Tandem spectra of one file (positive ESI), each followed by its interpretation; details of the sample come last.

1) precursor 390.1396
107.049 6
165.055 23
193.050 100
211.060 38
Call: Fragment formulas: 211.060 C10H11O5+, 193.050 C10H9O4+, 165.055 C9H9O3+, 107.049 C7H7O+. Likely formula C16H20O10 ([M+NH4]+, ion C16H24NO10+). Estimated probability 0.97.

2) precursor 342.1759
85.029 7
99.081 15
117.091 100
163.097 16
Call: Fragment formulas: 163.097 C7H15O4+, 117.091 C6H13O2+. Likely formula C13H24O9 ([M+NH4]+, ion C13H28NO9+). Estimated probability 0.97.

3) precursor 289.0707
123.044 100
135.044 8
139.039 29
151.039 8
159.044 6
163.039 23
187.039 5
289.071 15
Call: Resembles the [M+H]+ spectrum of 3`,4,4`,5,7-Pentahydroxyflavan (Oc1cc(O)c2c(c1)OC(c1ccc(O)c(O)c1)CC2O, m/z 291.0863); the precursor differs by -H2. Ion C15H13O6+, neutral C15H12O6. Reads as two fewer hydrogens (one more ring or double bond). The scaffold is a hypothesis.

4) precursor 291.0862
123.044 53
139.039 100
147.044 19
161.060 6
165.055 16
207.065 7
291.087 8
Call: Fragment formulas: 139.039 C7H7O3+, 123.044 C7H7O2+. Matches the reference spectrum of epicatechin. Formula C15H14O6, ion [M+H]+, structure C1(O)Cc2c(O)cc(O)cc2OC1c1ccc(O)c(O)c1. Could also be 3`,4,4`,5,7-Pentahydroxyflavan (Oc1cc(O)c2c(c1)OC(c1ccc(O)c(O)c1)CC2O).

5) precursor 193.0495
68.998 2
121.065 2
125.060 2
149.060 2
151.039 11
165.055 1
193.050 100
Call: Fragment formulas: 151.039 C8H7O3+, 149.060 C9H9O2+, 68.998 C3HO2+. Ion formula C10H9O4+; adduct and structure open. Estimated probability 1.00.

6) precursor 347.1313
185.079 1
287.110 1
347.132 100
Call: Fragment formulas: 287.110 C11H20NaO7+, 185.079 C7H14NaO4+. Ion formula C13H24NaO9+; adduct and structure open. Estimated probability 0.91.

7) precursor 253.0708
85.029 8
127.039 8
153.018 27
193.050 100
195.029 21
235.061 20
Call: Ion formula C12H13O6+; adduct and structure open. Estimated probability 0.92.

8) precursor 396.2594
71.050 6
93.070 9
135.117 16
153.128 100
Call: Assigned ions: 153.128 C10H17O+, 135.117 C10H15+. Likely formula C18H34O8 ([M+NH4]+, ion C18H38NO8+). Estimated probability 0.91.

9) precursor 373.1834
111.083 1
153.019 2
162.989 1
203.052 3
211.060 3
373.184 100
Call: Unassigned.

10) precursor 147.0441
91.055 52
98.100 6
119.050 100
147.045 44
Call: Ion formula C9H7O2+; adduct and structure open. Estimated probability 1.00.

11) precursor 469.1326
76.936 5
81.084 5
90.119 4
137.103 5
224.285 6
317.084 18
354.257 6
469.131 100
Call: No confident match or formula.

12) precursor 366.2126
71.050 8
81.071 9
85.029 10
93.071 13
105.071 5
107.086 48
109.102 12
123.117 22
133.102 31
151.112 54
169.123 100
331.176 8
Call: Main product ions: 169.123 C10H17O2+, 151.112 C10H15O+, 107.086 C8H11+, 93.071 C7H9+. Level 3: related to the [M+NH4]+ ion of 2-(hydroxymethyl)-6-(6-hydroxy-6-methyl-3-propan-2-ylcyclohex-3-en-1-yl)oxyoxane-3,4,5-triol, CC(C)C1=CCC(C)(O)C(OC2OC(CO)C(O)C(O)C2O)C1, with +O (+15.9949 Da). Likely C16H28O8, observed as [M+NH4]+. Most simply an extra oxygen (hydroxylated or oxidized form), position undetermined. The link is tentative.
